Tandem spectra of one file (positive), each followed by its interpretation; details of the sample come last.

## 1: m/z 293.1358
+++ [>33%]: 293.1367 [precursor] | ++ [8-33%]: 235.0942 [C11H16NaO4+ (C3H6O lost)] | + [<8%]: 81.0703 [C6H9+] 90.9773 95.0859 [C7H11+] 97.0654 [C6H9O+] 101.0602 [C5H9O2+] 107.0861 [C8H11+] 109.1017 [C8H13+] 111.0447 [C6H7O2+] 111.0810 [C7H11O+] 121.1014 [C9H13+] 123.0419 [C5H8NaO2+] 123.0805 [C8H11O+] 125.0604 [C7H9O2+] 133.1013 [C10H13+] 135.0799 159.1170 [C12H15+] 163.0738 [C8H12NaO2+] 165.0913 [C10H13O2+] 175.1112 193.0849 [C9H14NaO3+] 217.1228 [C14H17O2+ (H5NaO3 lost)] 219.1002 [C11H16NaO3+ (C3H6O2 lost)] 233.1157 [C12H18NaO3+ (C2H4O2 lost)] 235.1321 [C12H20NaO3+ (C2H2O2 lost)] 275.1276 275.1639
-> Ion C14H22NaO5+, likely [M+Na]+ of C14H22O5; structure open. (p = 0.91). RT 356 s.

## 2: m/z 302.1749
+++ [>33%]: 135.0805 [C9H11O+] 302.1750 [precursor] | ++ [8-33%]: 107.0495 [C7H7O+] 267.1377
-> The ion is C18H24NO3+. (p = 1.00). RT 358 s.

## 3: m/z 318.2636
+++ [>33%]: 318.2640 [precursor] | ++ [8-33%]: 88.0763 [C4H10NO+] 97.0653 [C6H9O+] 99.0446 [C5H7O2+] 106.0867 [C4H12NO2+] 300.2534 [C17H34NO3+ (H2O lost)] | + [<8%]: 81.0706 [C6H9+] 83.0860 [C6H11+] 93.0704 [C7H9+] 95.0861 [C7H11+] 97.1017 [C7H13+] 101.0602 [C5H9O2+] 107.0860 [C8H11+] 109.0650 [C7H9O+] 111.0810 [C7H11O+] 113.0599 [C6H9O2+] 115.0754 [C6H11O2+] 121.1011 [C9H13+] 123.0808 [C8H11O+] 125.0966 [C8H13O+] 135.1171 [C10H15+] 137.0960 [C9H13O+] 139.1118 [C9H15O+] 155.1065 [C9H15O2+] 157.0859 [C8H13O3+] 165.0911 [C10H13O2+] 223.1331 283.1541
-> Ion C17H36NO4+, likely [M+H]+ of C17H35NO4; structure open. (p = 0.85). RT 359 s.

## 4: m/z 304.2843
+++ [>33%]: 304.2846 [precursor] | ++ [8-33%]: 106.0867 [C4H12NO2+] 286.2740 [C17H36NO2+ (H2O lost)] | + [<8%]: 83.0861 [C6H11+] 88.0762 [C4H10NO+] 97.0653 [C6H9O+] 97.1017 [C7H13+] 111.1174 [C8H15+] 113.0600 [C6H9O2+] 118.0864 [C5H12NO2+] 123.0809 [C8H11O+]
-> Ion C17H38NO3+, likely [M+H]+ of C17H37NO3; structure open. Likely class: Organonitrogen compounds. (p = 0.93). RT 361 s.
Candidates for C17H37NO3 [M+H]+, with the chance of each: CCCCCCCCCCCC(O)CN(CCO)CCO (in silico) (0.14) | CCCCCCCCCC(O)CCCN(CCO)CCO (in silico) (0.03) | none of these (0.83)

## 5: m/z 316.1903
+++ [>33%]: 135.0806 [C9H11O+] 316.1900 [precursor] | ++ [8-33%]: 88.0763 [C4H10NO+] 267.1381 [C18H19O2+ (CH7NO lost)] | + [<8%]: 107.0496 [C7H7O+] 111.0806 [C7H11O+] 113.0601 [C6H9O2+] 182.1182 [C10H16NO2+] 263.1643 [C16H23O3+ (C3H3N lost)] 281.1749 298.2372
-> Ion C19H26NO3+, likely [M+H]+ of C19H25NO3; structure open. Likely class: Benzene and substituted derivatives. (p = 0.95). RT 365 s.
Candidates for C19H25NO3 [M+H]+, with the chance of each: CNCC(O)COc1ccc(C(C)(C)c2ccc(O)cc2)cc1 (in silico) (0.21) | none of these (0.79)

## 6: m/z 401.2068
+++ [>33%]: 234.1125 [C13H16NO3+] 401.2072 [precursor] | ++ [8-33%]: 135.0805 [C9H11O+] 161.0961 [C11H13O+] 173.0962 [C12H13O+] | + [<8%]: 100.0397 [C4H6NO2+] 147.0804 [C10H11O+]
-> Ion C22H29N2O5+, likely [M+H]+ of C22H28N2O5; structure open. (p = 0.88). RT 366 s.
Candidates for C22H28N2O5 [M+H]+, with the chance of each: CC(Cc1ccc(OCC2CNC(=O)O2)cc1)NCC(O)COc1ccccc1 (in silico) (0.20) | none of these (0.80)

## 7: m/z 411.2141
+++ [>33%]: 411.2137 [precursor] | ++ [8-33%]: 135.0806 [C9H11O+] 139.0727 165.0884 [C6H9N6+] 183.0989 [C6H11N6O+] 277.1407 [C12H17N6O2+] | + [<8%]: 107.0495 [C7H7O+] 123.0421 127.0728 140.0806 151.0727 153.0890 166.0961 167.1035 223.0940 [C8H11N6O2+] 259.1303 [C12H15N6O+] 267.1382 295.1520 [C12H19N6O3+] 393.2029
-> Ion C21H27N6O3+, likely [M+H]+ of C21H26N6O3; structure open. Likely class: Benzene and substituted derivatives. (p = 0.92). RT 377 s.
Candidates for C21H26N6O3 [M+H]+, with the chance of each: CC(C)(c1ccc(O)cc1)c1ccc(OCC(O)CNc2nc(N)nc(N)n2)cc1 (in silico) (0.21) | none of these (0.79)

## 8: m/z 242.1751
+++ [>33%]: 161.1326 [C12H17+ (CH7NO3 lost)] 179.1431 [C12H19O+ (CH5NO2 lost)] 189.1274 [C13H17O+ (2 H2O + NH3 lost)] | ++ [8-33%]: 81.0705 [C6H9+] 93.0705 [C7H9+] 95.0860 [C7H11+] 97.0653 [C6H9O+] 105.0703 [C8H9+] 119.0858 [C9H11+] 121.1014 [C9H13+] 123.0808 [C8H11O+] 133.1013 [C10H13+] 135.1170 [C10H15+] 137.1326 [C10H17+] 147.1169 [C11H15+ (C2H9NO3 lost)] 171.1168 [C13H15+ (H9NO3 lost)] 207.1380 [C13H19O2+ (H2O + NH3 lost)] 225.1485 [C13H21O3+ (NH3 lost)] 242.1748 [precursor] | + [<8%]: 79.0548 [C6H7+] 83.0861 [C6H11+] 91.0548 [C7H7+] 107.0859 [C8H11+] 109.0653 [C7H9O+] 111.0812 [C7H11O+] 224.1644 [C13H22NO2+ (H2O lost)]
-> The ion is C13H24NO3+. (p = 0.99). RT 379 s.

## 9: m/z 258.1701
+++ [>33%]: 111.0808 [C7H11O+] 113.0601 [C6H9O2+] 223.1329 [C13H19O3+ (H2O + NH3 lost)] 241.1434 [C13H21O4+ (NH3 lost)] | ++ [8-33%]: 121.1015 [C9H13+] 177.1275 [C12H17O+ (CH7NO3 lost)] 195.1380 [C12H19O2+ (CH5NO2 lost)] 205.1224 [C13H17O2+ (2 H2O + NH3 lost)] | + [<8%]: 95.0860 [C7H11+] 195.1747 240.2323 258.1675
-> The ion is C13H24NO4+. Likely class: Lactones. (p = 1.00). RT 381 s.

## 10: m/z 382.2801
+++ [>33%]: 115.0757 [C6H11O2+] | ++ [8-33%]: 97.0653 [C6H9O+] 117.0913 [C6H13O2+] 175.1328 [C9H19O3+] 231.1593 | + [<8%]: 173.1175 [C9H17O3+]
-> Ion C18H40NO7+, likely [M+NH4]+ of C18H36O7; structure open. Likely class: Organooxygen compounds. (p = 0.99). RT 383 s.
Candidates for C18H36O7 [M+NH4]+, with the chance of each: CC(O)COC(C)COC(C)COC(C)COC(C)COCC1CO1 (in silico) (0.07) | CC(O)COC(C)COCC(C)OCC(C)OCC1COC(C)(C)O1 (0.04) | CC(=O)COCC(C)OCC(C)OCC(C)OCC(C)OCC(C)O (in silico) (0.03) | none of these (0.86)

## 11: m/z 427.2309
+++ [>33%]: 123.0420 [C5H8NaO2+] 255.1203 [C11H20NaO5+] 427.2316 [precursor] | ++ [8-33%]: 123.0813 [C8H11O+] 137.0583 [C6H10NaO2+] 179.1047 [C9H16NaO2+] 181.0833 [C8H14NaO3+] 183.0622 195.1001 [C9H16NaO3+] 223.0934 235.1321 [C12H20NaO3+] 237.1109 [C11H18NaO4+] 295.1523 [C14H24NaO5+] | + [<8%]: 90.9781 95.0475 [C4H8NaO+] 97.0657 [C6H9O+] 111.0809 [C7H11O+] 125.0220 [C4H6NaO3+] 138.0656 165.0922 [C10H13O2+] 167.0557 [C5H11O6+] 179.0686 [C8H12NaO3+] 197.0792 [C8H14NaO4+] 209.0795 [C9H14NaO4+] 232.9294 263.7601 309.1691 [C15H26NaO5+] 377.3625
-> Ion C20H36NaO8+, likely [M+Na]+ of C20H36O8; structure open. (p = 0.95). RT 388 s.

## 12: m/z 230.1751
+++ [>33%]: 195.1380 [C12H19O2+ (H2O + NH3 lost)] 212.1645 [C12H22NO2+ (H2O lost)] | ++ [8-33%]: 83.0861 [C6H11+] 121.1014 [C9H13+] 137.0962 [C9H13O+ (C3H11NO2 lost)] 149.1326 [C11H17+ (CH7NO3 lost)] 166.1591 [C11H20N+ (CH2O2 + H2O lost)] 167.1430 [C11H19O+ (CH5NO2 lost)] 177.1274 [C12H17O+ (2 H2O + NH3 lost)] 194.1540 [C12H20NO+ (2 H2O lost)] | + [<8%]: 81.0705 [C6H9+] 93.0704 [C7H9+] 107.0859 [C8H11+] 109.1016 [C8H13+] 111.0808 [C7H11O+] 135.1169 [C10H15+ (C2H9NO3 lost)] 159.1169 [C12H15+ (H9NO3 lost)] 184.1696 [C11H22NO+ (CH2O2 lost)] 213.1485 [C12H21O3+ (NH3 lost)]
-> Ion C12H24NO3+, likely [M+H]+ of C12H23NO3; structure open. Likely class: Fatty Acyls. (p = 0.97). RT 397 s.
Candidates for C12H23NO3 [M+H]+, with the chance of each: 12-amino-12-oxododecanoic acid, NC(=O)CCCCCCCCCCC(=O)O (in silico) (0.21) | none of these (0.79)

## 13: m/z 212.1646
+++ [>33%]: 83.0861 [C6H11+] 149.1326 [C11H17+ (CH5NO2 lost)] 166.1591 [C11H20N+ (CH2O2 lost)] 212.1644 [precursor] | ++ [8-33%]: 79.0548 [C6H7+] 81.0705 [C6H9+] 88.9531 93.0704 [C7H9+] 95.0860 [C7H11+] 97.0654 [C6H9O+] 100.0762 [C5H10NO+] 107.0859 [C8H11+] 111.0808 [C7H11O+] 114.0916 [C6H12NO+ (C6H10O lost)] 121.1015 [C9H13+ (C3H9NO2 lost)] 135.1170 [C10H15+ (C2H7NO2 lost)] 159.1171 [C12H15+ (2 H2O + NH3 lost)] 167.1429 [C11H19O+ (CH3NO lost)] 184.1695 [C11H22NO+ (CO lost)] 194.1538 [C12H20NO+ (H2O lost)] | + [<8%]: 86.0607 [C4H8NO+] 97.1017 [C7H13+] 109.1015 [C8H13+] 124.1122 [C8H14N+ (C4H8O2 lost)] 125.0961 [C8H13O+ (C4H9NO lost)] 133.1014 [C10H13+ (C2H9NO2 lost)] 147.9897 177.1279 [C12H17O+ (H2O + NH3 lost)]
-> The ion is C12H22NO2+. (p = 1.00). RT 397 s.

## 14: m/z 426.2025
+++ [>33%]: 234.1125 [C13H16NO3+] 426.2028 [precursor] | ++ [8-33%]: 161.0962 [C11H13O+] 173.0962 [C12H13O+] 216.1022 [C13H14NO2+] | + [<8%]: 99.0557 [C4H7N2O+] 100.0399 [C4H6NO2+] 135.0805 [C9H11O+] 145.0648 [C10H9O+] 147.0811 [C10H11O+] 155.0859 [C12H11+] 167.0556
-> The ion is C23H28N3O5+. (p = 0.97). RT 402 s.

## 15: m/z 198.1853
+++ [>33%]: 83.0861 [C6H11+] 97.1017 [C7H13+] 163.1481 [C12H19+ (H2O + NH3 lost)] 181.1588 [C12H21O+ (NH3 lost)] 198.1853 [precursor] | ++ [8-33%]: 79.0548 [C6H7+] 81.0705 [C6H9+] 86.0606 [C4H8NO+] 91.0548 93.0704 [C7H9+] 95.0860 [C7H11+] 97.0653 [C6H9O+] 100.0761 [C5H10NO+ (C7H14 lost)] 107.0859 [C8H11+ (C4H13NO lost)] 109.1016 [C8H13+ (C4H11NO lost)] 111.0808 [C7H11O+ (C5H13N lost)] 114.0916 [C6H12NO+ (C6H12 lost)] 121.1015 [C9H13+ (C3H11NO lost)] 123.1167 [C9H15+ (C3H9NO lost)] 125.0962 [C8H13O+ (C4H11N lost)] 128.1073 [C7H14NO+ (C5H10 lost)] 135.1169 [C10H15+ (C2H9NO lost)] 156.1746 | + [<8%]: 83.0497 [C5H7O+] 123.0442 124.0473 142.1228 [C8H16NO+ (C4H8 lost)] 180.1464
-> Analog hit: 3-hydroxylauric acid | CCCCCCCCCC(O)CC(=O)O | [M+H-H2O]+ | delta -0.9840 | +HN -O. (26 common, 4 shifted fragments) That gives C12H24NO+. Likely change: O replaced by NH (such as acid to amide). Treat the relationship as a lead only. RT 402 s.

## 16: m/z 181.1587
+++ [>33%]: 111.9687 121.1014 [C9H13+ (C3H8O lost)] 123.0806 [C8H11O+ (C4H10 lost)] 163.1481 [C12H19+ (H2O lost)] 181.1586 [precursor] | ++ [8-33%]: 79.0548 [C6H7+] 81.0704 [C6H9+] 83.0861 [C6H11+ (C6H10O lost)] 93.0704 [C7H9+ (C5H12O lost)] 95.0860 [C7H11+ (C5H10O lost)] 97.0653 [C6H9O+ (C6H12 lost)] 97.1016 [C7H13+ (C5H8O lost)] 107.0859 [C8H11+ (C4H10O lost)] 109.1016 [C8H13+ (C4H8O lost)] 111.0811 [C7H11O+ (C5H10 lost)] 129.9790 135.0806 135.1167 [C10H15+ (C2H6O lost)] 139.0755 139.9635 163.0756 163.1116 | + [<8%]: 83.0497 [C5H7O+ (C7H14 lost)] 123.0439 123.1168 [C9H15+ (C3H6O lost)] 125.0964 [C8H13O+ (C4H8 lost)] 139.1117 [C9H15O+ (C3H6 lost)] 157.9739
-> The ion is C12H21O+. (p = 1.00) Possibly an in-source product of scan 15. RT 402 s.

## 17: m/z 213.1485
+++ [>33%]: 109.1016 [C8H13+] 121.1014 [C9H13+ (C3H8O3 lost)] 137.0962 [C9H13O+ (C3H8O2 lost)] 149.1326 [C11H17+ (CH2O2 + H2O lost)] 177.1275 [C12H17O+ (2 H2O lost)] 195.1381 [C12H19O2+ (H2O lost)] | ++ [8-33%]: 83.0862 [C6H11+] 85.0654 [C5H9O+] 88.0763 93.0704 [C7H9+] 95.0860 [C7H11+] 107.0859 [C8H11+] 111.0808 [C7H11O+] 119.0858 [C9H11+ (C3H10O3 lost)] 135.1170 [C10H15+ (C2H6O3 lost)] 153.1276 [C10H17O+ (C2H4O2 lost)] 159.1170 [C12H15+ (3 H2O lost)] | + [<8%]: 81.0706 [C6H9+] 139.0753 [C8H11O2+ (C4H10O lost)] 153.0907 [C9H13O2+ (C3H8O lost)] 155.1068 [C9H15O2+ (C3H6O lost)] 167.1434 [C11H19O+ (CH2O2 lost)]
-> Ion C12H21O3+, likely [M+H]+ of C12H20O3; structure open. (p = 0.94). RT 404 s.

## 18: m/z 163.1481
+++ [>33%]: 107.0859 [C8H11+ (C4H8 lost)] 121.1015 [C9H13+ (C3H6 lost)] 139.9823 140.0298 163.1482 [precursor] | ++ [8-33%]: 79.0549 [C6H7+ (C6H12 lost)] 81.0705 [C6H9+ (C6H10 lost)] 84.9605 93.0704 [C7H9+ (C5H10 lost)] 95.0862 [C7H11+ (C5H8 lost)] 105.0339 116.9667 117.0701 135.0805 135.1170 [C10H15+ (C2H4 lost)] 145.0650 145.1017 | + [<8%]: 83.0861 [C6H11+ (C6H8 lost)] 89.0606 91.0549 [C7H7+ (C5H12 lost)] 95.0497 105.0703 [C8H9+ (C4H10 lost)] 117.8348 121.0652 122.0194 133.0288 135.0444 138.0342
-> The ion is C12H19+. (p = 1.00). RT 404 s.

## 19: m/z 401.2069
+++ [>33%]: 173.0922 [C7H13N2O3+] | ++ [8-33%]: 129.0661 [C5H9N2O2+] 135.0806 [C9H11O+] 267.1346 [C13H19N2O4+] 383.1965 [C22H27N2O4+ (H2O lost)] 401.2074 [precursor]
-> Ion C22H29N2O5+, likely [M+H]+ of C22H28N2O5; structure open. Likely class: Benzene and substituted derivatives. (p = 0.99). RT 405 s.

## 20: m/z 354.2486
+++ [>33%]: 87.0446 [C4H7O2+] 117.0913 [C6H13O2+] | ++ [8-33%]: 175.1329 [C9H19O3+] | + [<8%]: 309.2272 [C15H33O6+ (CH3NO lost)] 337.2228 [C16H33O7+ (NH3 lost)]
-> Ion C16H36NO7+, likely [M+NH4]+ of C16H32O7; structure open. (p = 0.97). RT 406 s.
Candidates for C16H32O7 [M+NH4]+, with the chance of each: CC(O)COC(C)COC(C)COC(C)COC(C)COC=O (in silico) (0.08) | O=COCCCOCCCOCCCOCCCOCCCO (in silico) (0.06) | none of these (0.86)

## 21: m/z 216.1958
+++ [>33%]: 83.0861 [C6H11+] 97.1016 [C7H13+] 163.1481 [C12H19+ (2 H2O + NH3 lost)] 181.1587 [C12H21O+ (H2O + NH3 lost)] | ++ [8-33%]: 81.0705 [C6H9+] 93.0704 [C7H9+] 95.0860 [C7H11+] 97.0653 [C6H9O+] 107.0859 [C8H11+] 109.1015 [C8H13+] 111.0808 [C7H11O+] 121.1014 [C9H13+ (C3H13NO2 lost)] 123.1170 [C9H15+ (C3H11NO2 lost)] 125.0963 135.1169 [C10H15+ (C2H11NO2 lost)] 198.1852 [C12H24NO+ (H2O lost)] 216.1956 [precursor] | + [<8%]: 79.0549 [C6H7+] 85.0654 [C5H9O+] 100.0761 [C5H10NO+] 114.0916 [C6H12NO+] 139.1117 [C9H15O+ (C3H11NO lost)] 199.1692 [C12H23O2+ (NH3 lost)]
-> The ion is C12H26NO2+. (p = 1.00). RT 407 s.

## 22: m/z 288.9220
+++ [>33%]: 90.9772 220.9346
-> Unassigned. RT 408 s.

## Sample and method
Acquired on: Q Exactive
Study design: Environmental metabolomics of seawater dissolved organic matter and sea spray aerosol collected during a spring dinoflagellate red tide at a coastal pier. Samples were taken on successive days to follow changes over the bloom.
Method: positive mode
Run type: blank
Title: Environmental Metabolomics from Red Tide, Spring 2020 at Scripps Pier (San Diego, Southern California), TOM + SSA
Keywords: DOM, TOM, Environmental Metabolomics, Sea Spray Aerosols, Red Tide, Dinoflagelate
